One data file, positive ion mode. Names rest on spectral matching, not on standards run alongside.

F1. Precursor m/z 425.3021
191.1065:999[C12H15O2+] 151.0753:891[C9H11O2+] 285.2417:696[C17H33O3+] 133.1010:275[C10H13+] 109.1012:224[C8H13+] 95.0855:198[C7H11+] 81.0700:159[C6H9+] 149.0962:144[C10H13O+] 159.1172:126[C12H15+] 201.1636:114[C15H21+]
ID: The ion is C28H41O3+. (p = 0.99). Retention time: 286 s.

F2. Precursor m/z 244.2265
62.0604:999[C2H8NO+] 227.2004:115[C14H27O2+ (NH3 lost)] 244.2291:94[precursor] 57.0703:88[C4H9+] 95.0856:72[C7H11+] 71.0858:54[C5H11+] 109.1012:50[C8H13+] 81.0700:50[C6H9+] 85.1013:41 226.2166:34[C14H28NO+ (H2O lost)]
ID: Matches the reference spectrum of N-lauroylethanolamine. Formula C14H29NO2, ion [M+H]+, structure C(CCCCCCCCCC)C(=O)NCCO. Shorthand NAE 12:0. Chain isomers are possible. Retention time: 295 s.

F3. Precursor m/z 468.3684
397.3102:999[C27H41O2+ (H9NO3 lost)] 415.3216:551[C27H43O3+ (2 H2O + NH3 lost)] 75.0265:473 431.3167:393 398.3128:319 177.0546:302[C10H9O3+] 95.0855:252[C7H11+] 81.0701:224[C6H9+] 159.1167:178[C12H15+] 133.1010:173[C10H13+]
ID: Likely formula C27H46O5 ([M+NH4]+, ion C27H50NO5+). (p = 0.97). Retention time: 301 s.

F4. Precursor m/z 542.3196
104.1069:999[C5H14NO+] 146.9817:372[C2H5NaO4P+] 483.2479:317[C23H41NaO7P+ (C3H9N lost)] 86.0965:227[C5H12N+] 484.2512:90 542.3208:83[precursor] 337.2731:81[C21H37O3+] 105.1102:45 81.0700:40 95.0855:35
ID: The ion is C26H50NNaO7P+. (p = 0.99). Retention time: 301 s.

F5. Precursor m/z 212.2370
212.2370:999[precursor] 58.0656:794[C3H8N+] 88.0757:272 95.0854:144[C7H11+] 69.0701:113[C5H9+] 152.0064:109 109.1011:101[C8H13+] 83.0856:92[C6H11+] 135.1167:82 57.0702:73[C4H9+]
ID: The ion is C14H30N+. (p = 0.99). Retention time: 307 s.

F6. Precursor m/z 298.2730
280.2626:999[C18H34NO+ (H2O lost)] 81.0700:700[C6H9+] 95.0855:676[C7H11+] 279.2314:598 67.0546:467[C5H7+] 71.0858:396[C5H11+] 99.0804:346[C6H11O+] 107.0854:340[C8H11+] 109.1012:327[C8H13+] 281.2672:289
ID: The ion is C18H36NO2+. (p = 1.00). Retention time: 288 s.

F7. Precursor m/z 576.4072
227.1278:999[C12H19O4+] 191.1066:732[C12H15O2+] 181.1223:464[C11H17O2+] 163.1118:386[C11H15O+] 209.1169:329[C12H17O3+] 279.2307:317[C18H31O2+] 111.0441:279[C6H7O2+] 109.1010:229[C8H13+] 95.0854:184[C7H11+] 81.0700:174[C6H9+]
ID: Likely formula C30H54O9 ([M+NH4]+, ion C30H58NO9+). (p = 0.97). Retention time: 293 s.

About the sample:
Organism: Mus musculus
Instrument: Q Exactive
Material: feces
Method: C18 UHPLC, Q Exactive, positive mode
Strain: C57BL/6N
Project: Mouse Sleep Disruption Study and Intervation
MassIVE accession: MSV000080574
